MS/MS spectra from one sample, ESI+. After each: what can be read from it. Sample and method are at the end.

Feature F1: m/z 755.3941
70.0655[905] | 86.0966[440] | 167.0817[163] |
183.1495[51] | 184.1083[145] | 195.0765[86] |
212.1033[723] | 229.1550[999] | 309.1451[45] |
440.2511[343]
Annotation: Ion C33H55N8O12+, likely [M+H]+ of C33H54N8O12; structure open. Observed at 3.1 min.
Peaks:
  440.2511 C20H34N5O6+
  309.1451 C15H21N2O5+
  229.1550 C11H21N2O3+
  212.1033 C9H14N3O3+
  195.0765 C9H11N2O3+
  184.1083 C8H14N3O2+
  183.1495 C10H19N2O+
  167.0817 C8H11N2O2+
  86.0966 C5H12N+
  70.0655 C4H8N+

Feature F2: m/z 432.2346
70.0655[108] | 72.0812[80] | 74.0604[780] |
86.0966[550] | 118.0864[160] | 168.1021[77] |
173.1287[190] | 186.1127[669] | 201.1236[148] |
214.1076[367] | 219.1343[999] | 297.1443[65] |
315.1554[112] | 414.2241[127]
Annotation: Ion C19H34N3O8+, likely [M+H]+ of C19H33N3O8; structure open. Observed at 3.1 min.
Structure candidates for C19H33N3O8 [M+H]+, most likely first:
  CCC(C)C(NC(=O)CCC(=O)O)C(=O)NC(C(=O)NC(C(=O)O)C(C)C)C(C)O (in silico) (0.21)
  none of these (0.79)
Peaks:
  414.2241 C19H32N3O7+ (loss of H2O)
  315.1554 C14H23N2O6+ (loss of C5H11NO2)
  297.1443 C14H21N2O5+ (loss of C5H13NO3)
  219.1343 C9H19N2O4+
  214.1076 C10H16NO4+
  201.1236 C9H17N2O3+
  186.1127 C9H16NO3+
  173.1287 C8H17N2O2+
  168.1021 C9H14NO2+
  118.0864 C5H12NO2+
  86.0966 C5H12N+
  74.0604 C3H8NO+
  72.0812 C4H10N+
  70.0655 C4H8N+

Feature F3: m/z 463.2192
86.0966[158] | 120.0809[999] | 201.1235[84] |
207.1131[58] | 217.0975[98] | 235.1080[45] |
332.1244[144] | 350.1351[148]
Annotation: Ion C22H31N4O7+, likely [M+H]+ of C22H30N4O7; structure open. Observed at 3.2 min.
Structure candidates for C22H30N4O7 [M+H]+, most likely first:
  CCC(C)C1NC(=O)C(CC(=O)O)NC(=O)C(CO)NC(=O)C(Cc2ccccc2)NC1=O (in silico) (0.11)
  CCC(C)C1NC(=O)C(Cc2ccccc2)NC(=O)C(CO)NC(=O)C(CC(=O)O)NC1=O (in silico) (0.09)
  none of these (0.80)
Peaks:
  350.1351 C16H20N3O6+ (loss of C6H11NO)
  332.1244 C16H18N3O5+ (loss of C6H13NO2)
  235.1080 C12H15N2O3+
  217.0975 C12H13N2O2+
  207.1131 C11H15N2O2+
  201.1235 C9H17N2O3+
  120.0809 C8H10N+
  86.0966 C5H12N+

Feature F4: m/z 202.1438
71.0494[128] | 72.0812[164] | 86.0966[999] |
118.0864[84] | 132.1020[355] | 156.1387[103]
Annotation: Ion C10H20NO3+, likely [M+H]+ of C10H19NO3; structure open. Observed at 3.3 min.
Peaks:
  156.1387 C9H18NO+ (loss of CH2O2)
  132.1020 C6H14NO2+ (loss of C4H6O)
  118.0864 C5H12NO2+ (loss of C5H8O)
  86.0966 C5H12N+ (loss of C5H8O3)
  72.0812 C4H10N+ (loss of C6H10O3)
  71.0494 C4H7O+ (loss of C6H13NO2)

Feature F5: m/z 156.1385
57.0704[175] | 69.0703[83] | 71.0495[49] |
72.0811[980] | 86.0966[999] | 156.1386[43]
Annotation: Ion C9H18NO+, likely [M+H]+ of C9H17NO; structure open. Observed at 3.3 min.
Peaks:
  156.1386 precursor
  86.0966 C5H12N+ (loss of C4H6O)
  72.0811 C4H10N+ (loss of C5H8O)
  71.0495 C4H7O+ (loss of C5H11N)
  69.0703 C5H9+ (loss of C4H9NO)
  57.0704 C4H9+ (loss of C5H9NO)

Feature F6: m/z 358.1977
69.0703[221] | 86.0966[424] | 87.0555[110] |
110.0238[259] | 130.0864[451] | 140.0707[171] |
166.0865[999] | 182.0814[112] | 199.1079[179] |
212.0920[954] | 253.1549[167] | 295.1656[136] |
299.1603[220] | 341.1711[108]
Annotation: Ion C16H28N3O6+, likely [M+H]+ of C16H27N3O6; structure open. Observed at 3.4 min.
Peaks:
  341.1711 C16H25N2O6+ (loss of NH3)
  299.1603 C14H23N2O5+ (loss of C2H5NO)
  295.1656 C15H23N2O4+ (loss of CH5NO2)
  253.1549 C13H21N2O3+ (loss of C3H7NO3)
  212.0920 C10H14NO4+ (loss of C6H14N2O2)
  199.1079 C9H15N2O3+ (loss of C7H13NO3)
  182.0814 C9H12NO3+ (loss of C7H16N2O3)
  166.0865 C9H12NO2+ (loss of C7H16N2O4)
  140.0707 C7H10NO2+
  130.0864 C6H12NO2+
  110.0238 C5H4NO2+
  87.0555 C3H7N2O+
  86.0966 C5H12N+
  69.0703 C5H9+

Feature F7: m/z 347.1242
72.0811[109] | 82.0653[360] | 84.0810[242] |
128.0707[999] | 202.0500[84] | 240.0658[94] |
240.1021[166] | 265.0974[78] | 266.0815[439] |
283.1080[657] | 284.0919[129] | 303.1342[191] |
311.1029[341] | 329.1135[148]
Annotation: Ion C17H19N2O6+, likely [M+H]+ of C17H18N2O6; structure open. Observed at 3.4 min.
Peaks:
  329.1135 C17H17N2O5+ (loss of H2O)
  311.1029 C17H15N2O4+ (loss of 2 H2O)
  303.1342 C16H19N2O4+ (loss of CO2)
  284.0919 C16H14NO4+ (loss of CH5NO2)
  283.1080 C16H15N2O3+ (loss of CH2O2 + H2O)
  266.0815 C16H12NO3+ (loss of CH7NO3)
  265.0974 C16H13N2O2+ (loss of CH6O4)
  240.1021 C15H14NO2+ (loss of C2H5NO4)
  240.0658 C14H10NO3+ (loss of C3H9NO3)
  202.0500 C11H8NO3+ (loss of C6H11NO3)
  128.0707 C6H10NO2+
  84.0810 C5H10N+
  82.0653 C5H8N+
  72.0811 C4H10N+

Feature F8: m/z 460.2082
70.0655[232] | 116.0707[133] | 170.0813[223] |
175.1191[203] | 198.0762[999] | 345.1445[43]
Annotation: Ion C23H30N3O7+, likely [M+H]+ of C23H29N3O7; structure open. Observed at 3.4 min.
Structure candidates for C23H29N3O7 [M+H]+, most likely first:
  O=C(O)CCC(=O)N1CCCC1C(=O)NC(Cc1ccccc1)C(=O)N1CCCC1C(=O)O (in silico) (0.19)
  none of these (0.81)
Peaks:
  345.1445 C18H21N2O5+ (loss of C5H9NO2)
  198.0762 C9H12NO4+
  170.0813 C8H12NO3+
  116.0707 C5H10NO2+
  70.0655 C4H8N+

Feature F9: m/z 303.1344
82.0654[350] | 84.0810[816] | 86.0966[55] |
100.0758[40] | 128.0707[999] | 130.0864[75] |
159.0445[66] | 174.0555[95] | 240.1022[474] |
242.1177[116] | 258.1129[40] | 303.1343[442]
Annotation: The ion is C16H19N2O4+. Observed at 3.4 min.
Peaks:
  303.1343 precursor
  258.1129 C15H16NO3+ (loss of CH3NO)
  242.1177 C15H16NO2+ (loss of CH3NO2)
  240.1022 C15H14NO2+ (loss of CH5NO2)
  174.0555 C10H8NO2+ (loss of C6H11NO2)
  159.0445 C10H7O2+ (loss of C6H12N2O2)
  130.0864 C6H12NO2+ (loss of C10H7NO2)
  128.0707 C6H10NO2+ (loss of C10H9NO2)
  100.0758 C5H10NO+
  86.0966 C5H12N+
  84.0810 C5H10N+
  82.0654 C5H8N+

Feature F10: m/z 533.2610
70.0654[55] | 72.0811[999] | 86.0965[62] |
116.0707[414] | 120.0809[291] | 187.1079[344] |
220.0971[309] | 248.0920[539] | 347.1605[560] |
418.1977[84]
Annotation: Ion C26H37N4O8+, likely [M+H]+ of C26H36N4O8; structure open. Class: Polypeptides. Observed at 3.4 min.
Structure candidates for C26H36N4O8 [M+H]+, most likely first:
  CC(NC(=O)C(NC(=O)C(Cc1ccccc1)NC(=O)CCC(=O)O)C(C)C)C(=O)N1CCCC1C(=O)O (in silico) (0.21)
  none of these (0.79)
Peaks:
  418.1977 C21H28N3O6+ (loss of C5H9NO2)
  347.1605 C18H23N2O5+ (loss of C8H14N2O3)
  248.0920 C13H14NO4+
  220.0971 C12H14NO3+
  187.1079 C8H15N2O3+
  120.0809 C8H10N+
  116.0707 C5H10NO2+
  86.0965 C5H12N+
  72.0811 C4H10N+
  70.0654 C4H8N+

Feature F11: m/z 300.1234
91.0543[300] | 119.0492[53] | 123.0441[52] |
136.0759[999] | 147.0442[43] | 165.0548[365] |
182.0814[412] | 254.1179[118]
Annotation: Ion C17H18NO4+, likely [M+H]+ of C17H17NO4; structure open. Class: Carboxylic acids and derivatives. Observed at 3.4 min.
Structure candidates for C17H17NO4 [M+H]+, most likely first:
  3-(4-hydroxyphenyl)-2-[(2-phenylacetyl)amino]propanoic acid, O=C(Cc1ccccc1)NC(Cc1ccc(O)cc1)C(=O)O (0.30)
  none of these (0.70)
Peaks:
  254.1179 C16H16NO2+ (loss of CH2O2)
  182.0814 C9H12NO3+ (loss of C8H6O)
  165.0548 C9H9O3+ (loss of C8H9NO)
  147.0442 C9H7O2+ (loss of C8H11NO2)
  136.0759 C8H10NO+ (loss of C9H8O3)
  123.0441 C7H7O2+ (loss of C10H11NO2)
  119.0492 C8H7O+ (loss of C9H11NO3)
  91.0543 C7H7+

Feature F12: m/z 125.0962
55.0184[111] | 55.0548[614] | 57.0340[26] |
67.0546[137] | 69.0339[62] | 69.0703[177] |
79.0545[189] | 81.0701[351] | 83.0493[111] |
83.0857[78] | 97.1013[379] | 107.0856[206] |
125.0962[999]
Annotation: The ion is C8H13O+. Observed at 3.5 min.
Peaks:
  125.0962 precursor
  107.0856 C8H11+ (loss of H2O)
  97.1013 C7H13+ (loss of CO)
  83.0857 C6H11+ (loss of C2H2O)
  83.0493 C5H7O+ (loss of C3H6)
  81.0701 C6H9+ (loss of C2H4O)
  79.0545 C6H7+ (loss of C2H6O)
  69.0703 C5H9+ (loss of C3H4O)
  69.0339 C4H5O+ (loss of C4H8)
  67.0546 C5H7+ (loss of C3H6O)
  57.0340 C3H5O+ (loss of C5H8)
  55.0548 C4H7+ (loss of C4H6O)
  55.0184 C3H3O+ (loss of C5H10)

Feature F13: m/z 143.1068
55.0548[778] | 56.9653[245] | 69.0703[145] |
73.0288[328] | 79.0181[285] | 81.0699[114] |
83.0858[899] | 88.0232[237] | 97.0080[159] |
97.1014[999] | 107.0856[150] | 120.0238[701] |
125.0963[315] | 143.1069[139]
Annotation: Ion C8H15O2+, likely [M+H]+ of C8H14O2; structure open. Observed at 3.5 min.
Structure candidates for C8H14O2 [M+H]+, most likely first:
  CCCC1CCCC(=O)O1 (0.25)
  gamma-Octanolactone, CCCCC1CCC(=O)O1 (0.13)
  6,6-dimethyloxepan-2-one, CC1(C)CCCC(=O)OC1 (0.03)
  none of these (0.59)
Peaks:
  143.1069 precursor
  125.0963 C8H13O+ (loss of H2O)
  107.0856 C8H11+ (loss of 2 H2O)
  97.1014 C7H13+ (loss of CH2O2)
  83.0858 C6H11+ (loss of C2H4O2)
  81.0699 C6H9+ (loss of C2H6O2)
  73.0288 C3H5O2+ (loss of C5H10)
  69.0703 C5H9+ (loss of C3H6O2)
  55.0548 C4H7+ (loss of C4H8O2)

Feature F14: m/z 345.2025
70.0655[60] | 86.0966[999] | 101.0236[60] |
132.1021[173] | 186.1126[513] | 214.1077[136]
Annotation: Ion C16H29N2O6+, likely [M+H]+ of C16H28N2O6; structure open. Observed at 3.5 min.
Peaks:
  214.1077 C10H16NO4+ (loss of C6H13NO2)
  186.1126 C9H16NO3+ (loss of C7H13NO3)
  132.1021 C6H14NO2+
  101.0236 C4H5O3+
  86.0966 C5H12N+
  70.0655 C4H8N+

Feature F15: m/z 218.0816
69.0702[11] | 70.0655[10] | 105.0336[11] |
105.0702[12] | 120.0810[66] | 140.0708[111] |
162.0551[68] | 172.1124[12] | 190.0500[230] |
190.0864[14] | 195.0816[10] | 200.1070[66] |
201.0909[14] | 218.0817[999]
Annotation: The ion is C12H12NO3+. Observed at 3.6 min.
Structure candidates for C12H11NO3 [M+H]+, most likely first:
  4-(ethoxymethylene)-2-phenyloxazol-5-one, CCOC=C1N=C(c2ccccc2)OC1=O (0.30)
  1-ethyl-4-oxoquinoline-2-carboxylic acid, CCn1c(C(=O)O)cc(=O)c2ccccc21 (0.03)
  none of these (0.67)
Peaks:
  218.0817 precursor
  190.0864 C11H12NO2+ (loss of CO)
  190.0500 C10H8NO3+ (loss of C2H4)
  162.0551 C9H8NO2+ (loss of C3H4O)
  120.0810 C8H10N+ (loss of C4H2O3)
  105.0702 C8H9+ (loss of C4H3NO3)
  105.0336 C7H5O+ (loss of C5H7NO2)
  70.0655 C4H8N+ (loss of C8H4O3)

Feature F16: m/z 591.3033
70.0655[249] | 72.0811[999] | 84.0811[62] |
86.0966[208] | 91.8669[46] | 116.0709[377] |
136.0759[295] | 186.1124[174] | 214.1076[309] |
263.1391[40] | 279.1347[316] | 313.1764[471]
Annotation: The ion is C29H43N4O9+. Observed at 3.6 min.
Peaks:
  313.1764 C15H25N2O5+
  279.1347 C14H19N2O4+
  263.1391 C14H19N2O3+
  214.1076 C10H16NO4+
  186.1124 C9H16NO3+
  136.0759 C8H10NO+
  116.0709 C5H10NO2+
  86.0966 C5H12N+
  84.0811 C5H10N+
  72.0811 C4H10N+
  70.0655 C4H8N+

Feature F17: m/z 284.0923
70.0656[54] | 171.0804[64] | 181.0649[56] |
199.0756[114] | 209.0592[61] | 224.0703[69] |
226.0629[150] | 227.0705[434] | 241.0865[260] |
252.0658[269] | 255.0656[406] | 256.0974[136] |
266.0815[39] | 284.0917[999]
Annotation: The ion is C16H14NO4+. Observed at 3.6 min.
Peaks:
  284.0917 precursor
  266.0815 C16H12NO3+ (loss of H2O)
  256.0974 C15H14NO3+ (loss of CO)
  255.0656 C15H11O4+ (loss of CH3N)
  252.0658 C15H10NO3+ (loss of CH4O)
  241.0865 C15H13O3+ (loss of HNCO)
  227.0705 C14H11O3+ (loss of C2H3NO)
  226.0629 C14H10O3+•
  224.0703 C14H10NO2+ (loss of C2H4O2)
  209.0592 C14H9O2+ (loss of C2H5NO2)
  199.0756 C13H11O2+ (loss of C3H3NO2)
  181.0649 C13H9O+ (loss of C3H5NO3)
  171.0804 C12H11O+ (loss of C4H3NO3)
  70.0656 C4H8N+

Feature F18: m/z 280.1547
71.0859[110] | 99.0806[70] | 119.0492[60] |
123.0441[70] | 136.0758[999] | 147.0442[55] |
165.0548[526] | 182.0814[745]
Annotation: [M+H]+ of C15H21NO4; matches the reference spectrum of CCCCCC(=O)NC(Cc1ccc(O)cc1)C(=O)O. Observed at 3.6 min.
Peaks:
  182.0814 C9H12NO3+ (loss of C6H10O)
  165.0548 C9H9O3+ from *C(Cc1ccc(O)cc1)C(=O)O
  147.0442 C9H7O2+ (loss of C6H15NO2)
  136.0758 C8H10NO+ tyrosine immonium
  123.0441 C7H7O2+ (loss of C8H15NO2)
  119.0492 C8H7O+ (loss of C7H15NO3)
  99.0806 C6H11O+ (loss of C9H11NO3)
  71.0859 C5H11+ from *CCCCC

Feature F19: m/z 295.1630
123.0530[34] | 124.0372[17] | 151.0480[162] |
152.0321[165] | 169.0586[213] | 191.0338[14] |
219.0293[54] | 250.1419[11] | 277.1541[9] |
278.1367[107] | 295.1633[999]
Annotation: Ion C13H24N2NaO4+, likely [M+Na]+ of C13H24N2O4; structure open. Observed at 3.7 min.
Structure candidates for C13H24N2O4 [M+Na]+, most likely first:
  N-octanoylglutamine, CCCCCCCC(=O)NC(CCC(N)=O)C(=O)O (0.21)
  none of these (0.79)
Peaks:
  295.1633 precursor
  278.1367 C13H21NNaO4+ (loss of NH3)
  250.1419 C12H21NNaO3+ (loss of CH3NO)
  169.0586 C5H10N2NaO3+ (loss of C8H14O)
  152.0321 C5H7NNaO3+ (loss of C8H17NO)
  151.0480 C5H8N2NaO2+ (loss of C8H16O2)
  124.0372 C4H7NNaO2+ (loss of C9H17NO2)
  123.0530 C4H8N2NaO+ (loss of C9H16O3)

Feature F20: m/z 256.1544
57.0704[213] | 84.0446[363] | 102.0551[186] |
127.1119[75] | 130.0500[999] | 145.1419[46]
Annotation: The ion is C13H22NO4+. Observed at 3.7 min.
Peaks:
  130.0500 C5H8NO3+ (loss of C8H14O)
  127.1119 C8H15O+ (loss of C5H7NO3)
  102.0551 C4H8NO2+ (loss of C9H14O2)
  84.0446 C4H6NO+ (loss of C9H16O3)
  57.0704 C4H9+ (loss of C9H13NO4)

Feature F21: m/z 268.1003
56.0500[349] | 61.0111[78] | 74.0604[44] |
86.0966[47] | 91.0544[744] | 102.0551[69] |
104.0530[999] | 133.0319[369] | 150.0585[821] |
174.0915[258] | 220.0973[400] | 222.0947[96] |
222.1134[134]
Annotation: C13H17NO3S, [M+H]+, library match (level 2). SMILES CSCCC(NC(=O)Cc1ccccc1)C(=O)O. Observed at 3.7 min.
Peaks:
  222.0947 C12H16NOS+ (loss of CH2O2)
  220.0973 C12H14NO3+ (loss of CH4S)
  174.0915 C11H12NO+ (loss of C2H6O2S)
  150.0585 C5H12NO2S+ from *NC(CCSC)C(=O)O
  133.0319 C5H9O2S+ from *C(CCSC)C(=O)O
  104.0530 C4H10NS+ (loss of C9H8O3)
  102.0551 C4H8NO2+ (loss of C9H10OS)
  91.0544 C7H7+ benzyl/tropylium
  74.0604 C3H8NO+ (loss of C10H10O2S)
  61.0111 C2H5S+
  56.0500 C3H6N+

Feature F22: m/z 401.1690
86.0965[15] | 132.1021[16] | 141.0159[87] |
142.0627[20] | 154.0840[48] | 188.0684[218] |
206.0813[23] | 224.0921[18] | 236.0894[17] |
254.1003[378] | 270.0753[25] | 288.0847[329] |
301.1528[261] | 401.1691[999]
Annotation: Ion C19H26N2NaO6+, likely [M+Na]+ of C19H26N2O6; structure open. Class: Carboxylic acids and derivatives. Observed at 3.7 min.
Structure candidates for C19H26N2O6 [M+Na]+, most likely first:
  CC(C)CC(NC(=O)CCC(=O)O)C(=O)NC(Cc1ccccc1)C(=O)O (in silico) (0.14)
  CCC(C)C(NC(=O)CCC(=O)O)C(=O)NC(Cc1ccccc1)C(=O)O (in silico) (0.03)
  none of these (0.83)
Peaks:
  401.1691 precursor
  301.1528 C15H22N2NaO3+ (loss of C4H4O3)
  288.0847 C13H15NNaO5+ (loss of C6H11NO)
  254.1003 C10H17NNaO5+ (loss of C9H9NO)
  236.0894 C10H15NNaO4+ (loss of C9H11NO2)
  224.0921 C11H14NO4+ (loss of C8H12NNaO2)
  206.0813 C11H12NO3+ (loss of C8H14NNaO3)
  188.0684 C9H11NNaO2+
  154.0840 C6H13NNaO2+
  142.0627 C8H9NNa+
  141.0159 C4H6NaO4+
  132.1021 C6H14NO2+
  86.0965 C5H12N+

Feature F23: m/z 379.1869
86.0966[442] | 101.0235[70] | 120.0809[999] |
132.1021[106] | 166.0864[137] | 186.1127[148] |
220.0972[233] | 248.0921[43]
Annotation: Ion C19H27N2O6+, likely [M+H]+ of C19H26N2O6; structure open. Observed at 3.7 min.
Peaks:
  248.0921 C13H14NO4+ (loss of C6H13NO2)
  220.0972 C12H14NO3+ (loss of C7H13NO3)
  186.1127 C9H16NO3+ (loss of C10H11NO3)
  166.0864 C9H12NO2+
  132.1021 C6H14NO2+
  120.0809 C8H10N+
  101.0235 C4H5O3+
  86.0966 C5H12N+

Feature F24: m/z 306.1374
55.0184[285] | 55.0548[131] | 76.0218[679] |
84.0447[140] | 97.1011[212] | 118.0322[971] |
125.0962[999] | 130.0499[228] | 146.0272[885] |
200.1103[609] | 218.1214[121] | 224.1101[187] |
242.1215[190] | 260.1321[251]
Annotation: Ion C13H24NO5S+, likely [M+H]+ of C13H23NO5S; structure open. Observed at 3.9 min.
Peaks:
  260.1321 C12H22NO3S+ (loss of CH2O2)
  242.1215 C12H20NO2S+ (loss of CH2O2 + H2O)
  224.1101 C12H18NOS+ (loss of CH6O4)
  218.1214 C10H20NO2S+ (loss of C3H4O3)
  200.1103 C10H18NOS+ (loss of C3H6O4)
  146.0272 C5H8NO2S+ (loss of C8H16O3)
  130.0499 C5H8NO3+ (loss of C8H16O2S)
  125.0962 C8H13O+ (loss of C5H11NO4S)
  118.0322 C4H8NOS+ (loss of C9H16O4)
  97.1011 C7H13+
  84.0447 C4H6NO+
  76.0218 C2H6NS+
  55.0548 C4H7+
  55.0184 C3H3O+

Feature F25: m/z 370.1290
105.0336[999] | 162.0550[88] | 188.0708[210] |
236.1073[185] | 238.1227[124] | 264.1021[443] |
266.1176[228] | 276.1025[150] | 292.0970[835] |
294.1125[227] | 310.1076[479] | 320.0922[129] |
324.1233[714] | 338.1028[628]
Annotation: Ion C20H20NO6+, likely [M+H]+ of C20H19NO6; structure open. Observed at 3.9 min.
Peaks:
  338.1028 C19H16NO5+ (loss of CH4O)
  324.1233 C19H18NO4+ (loss of CH2O2)
  320.0922 C19H14NO4+ (loss of CH6O2)
  310.1076 C18H16NO4+ (loss of C2H4O2)
  294.1125 C18H16NO3+ (loss of C2H4O3)
  292.0970 C18H14NO3+ (loss of C2H6O3)
  276.1025 C18H14NO2+ (loss of C2H6O4)
  266.1176 C17H16NO2+ (loss of C3H4O4)
  264.1021 C17H14NO2+ (loss of C3H6O4)
  238.1227 C16H16NO+ (loss of C4H4O5)
  236.1073 C16H14NO+ (loss of C4H6O5)
  188.0708 C11H10NO2+ (loss of C9H10O4)
  162.0550 C9H8NO2+
  105.0336 C7H5O+

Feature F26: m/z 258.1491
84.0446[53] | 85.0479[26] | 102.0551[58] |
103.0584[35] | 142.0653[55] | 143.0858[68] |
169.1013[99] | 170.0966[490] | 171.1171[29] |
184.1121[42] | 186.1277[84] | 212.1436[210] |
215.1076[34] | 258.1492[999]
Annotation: The ion is C16H20NO2+. Observed at 4.0 min.
Peaks:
  258.1492 precursor
  215.1076 C14H15O2+ (loss of C2H5N)
  212.1436 C15H18N+ (loss of CH2O2)
  186.1277 C13H16N+ (loss of C3H4O2)
  184.1121 C13H14N+ (loss of C3H6O2)
  171.1171 C13H15+ (loss of C3H5NO2)
  170.0966 C12H12N+ (loss of C4H8O2)
  169.1013 C13H13+ (loss of C3H7NO2)
  143.0858 C11H11+ (loss of C5H9NO2)
  142.0653 C10H8N+ (loss of C6H12O2)
  102.0551 C4H8NO2+ (loss of C12H12)
  84.0446 C4H6NO+ (loss of C12H14O)

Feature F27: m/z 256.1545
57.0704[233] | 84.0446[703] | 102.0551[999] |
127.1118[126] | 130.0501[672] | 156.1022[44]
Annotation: The ion is C13H22NO4+. Observed at 4.0 min.
Peaks:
  156.1022 C8H14NO2+ (loss of C5H8O2)
  130.0501 C5H8NO3+ (loss of C8H14O)
  127.1118 C8H15O+ (loss of C5H7NO3)
  102.0551 C4H8NO2+ (loss of C9H14O2)
  84.0446 C4H6NO+ (loss of C9H16O3)
  57.0704 C4H9+ (loss of C9H13NO4)

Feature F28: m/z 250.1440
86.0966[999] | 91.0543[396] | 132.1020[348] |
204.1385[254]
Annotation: The ion is C14H20NO3+. Class: Carboxylic acids and derivatives. Observed at 4.1 min.
Peaks:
  204.1385 C13H18NO+ (loss of CH2O2)
  132.1020 C6H14NO2+ (loss of C8H6O)
  91.0543 C7H7+ (loss of C7H13NO3)
  86.0966 C5H12N+ (loss of C9H8O3)

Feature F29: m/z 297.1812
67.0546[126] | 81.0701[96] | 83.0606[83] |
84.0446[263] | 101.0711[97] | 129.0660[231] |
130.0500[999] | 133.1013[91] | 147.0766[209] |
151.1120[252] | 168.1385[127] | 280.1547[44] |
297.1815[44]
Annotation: Ion C15H25N2O4+, likely [M+H]+ of C15H24N2O4; structure open. Observed at 4.1 min.
Peaks:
  297.1815 precursor
  280.1547 C15H22NO4+ (loss of NH3)
  168.1385 C10H18NO+ (loss of C5H7NO3)
  151.1120 C10H15O+ (loss of C5H10N2O3)
  147.0766 C5H11N2O3+ (loss of C10H14O)
  133.1013 C10H13+ (loss of C5H12N2O4)
  130.0500 C5H8NO3+ (loss of C10H17NO)
  129.0660 C5H9N2O2+ (loss of C10H16O2)
  101.0711 C4H9N2O+ (loss of C11H16O3)
  84.0446 C4H6NO+
  83.0606 C4H7N2+
  81.0701 C6H9+
  67.0546 C5H7+

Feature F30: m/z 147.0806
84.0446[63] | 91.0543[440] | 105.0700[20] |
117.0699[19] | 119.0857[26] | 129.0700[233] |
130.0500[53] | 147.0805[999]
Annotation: The ion is C10H11O+. Observed at 4.2 min.
Structure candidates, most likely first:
  4-phenylbutyric acid, O=C(O)CCCc1ccccc1 as [M+H-H2O]+ (0.27)
  1-Tetralone, O=C1CCCc2ccccc21 as [M+H]+ (0.13)
  none of these (0.60)
Peaks:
  147.0805 precursor
  129.0700 C10H9+ (loss of H2O)
  119.0857 C9H11+ (loss of CO)
  117.0699 C9H9+ (loss of CH2O)
  105.0700 C8H9+ (loss of C2H2O)
  91.0543 C7H7+ (loss of C3H4O)

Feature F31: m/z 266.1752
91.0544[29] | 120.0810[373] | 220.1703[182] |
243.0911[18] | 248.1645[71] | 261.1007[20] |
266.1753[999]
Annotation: The ion is C15H24NO3+. Observed at 4.3 min.
Peaks:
  266.1753 precursor
  248.1645 C15H22NO2+ (loss of H2O)
  220.1703 C14H22NO+ (loss of CH2O2)
  120.0810 C8H10N+ (loss of C7H14O3)
  91.0544 C7H7+ (loss of C8H17NO3)

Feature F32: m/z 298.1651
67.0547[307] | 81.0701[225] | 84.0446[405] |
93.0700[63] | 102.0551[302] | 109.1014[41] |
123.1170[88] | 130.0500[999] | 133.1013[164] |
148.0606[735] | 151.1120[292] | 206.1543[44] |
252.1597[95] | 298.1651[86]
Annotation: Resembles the [M+H-H2O]+ spectrum of 3-hydroxylauroyl glutamic acid (CCCCCCCCCC(O)CC(=O)NC(CCC(=O)O)C(=O)O, m/z 328.2118); the precursor differs by -C2H6. That gives C15H24NO5+. The link is tentative. Observed at 4.4 min.
Peaks:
  298.1651 precursor
  252.1597 C14H22NO3+ (loss of CH2O2)
  151.1120 C10H15O+ (loss of C5H9NO4)
  148.0606 C5H10NO4+ (loss of C10H14O)
  133.1013 C10H13+ (loss of C5H11NO5)
  130.0500 C5H8NO3+ (loss of C10H16O2)
  123.1170 C9H15+ (loss of C6H9NO5)
  109.1014 C8H13+ (loss of C7H11NO5)
  102.0551 C4H8NO2+ (loss of C11H16O3)
  93.0700 C7H9+
  84.0446 C4H6NO+
  81.0701 C6H9+
  67.0547 C5H7+

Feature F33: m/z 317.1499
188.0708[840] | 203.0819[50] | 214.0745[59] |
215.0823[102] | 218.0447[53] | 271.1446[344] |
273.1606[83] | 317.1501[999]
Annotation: Ion C17H21N2O4+, likely [M+H]+ of C17H20N2O4; structure open. Observed at 4.4 min.
Peaks:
  317.1501 precursor
  273.1606 C16H21N2O2+ (loss of CO2)
  271.1446 C16H19N2O2+ (loss of CH2O2)
  218.0447 C11H8NO4+ (loss of C6H13N)
  215.0823 C12H11N2O2+ (loss of C5H10O2)
  203.0819 C11H11N2O2+ (loss of C6H10O2)
  188.0708 C11H10NO2+ (loss of C6H11NO2)

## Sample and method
Species named by the depositors: Bacteria
Acquired on: Q Exactive
Preparation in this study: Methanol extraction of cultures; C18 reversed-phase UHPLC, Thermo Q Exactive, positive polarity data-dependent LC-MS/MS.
Strain: JB182
Dataset: Cheese culture extracts 20190516
Tags: cheese, bacteria, siderophore
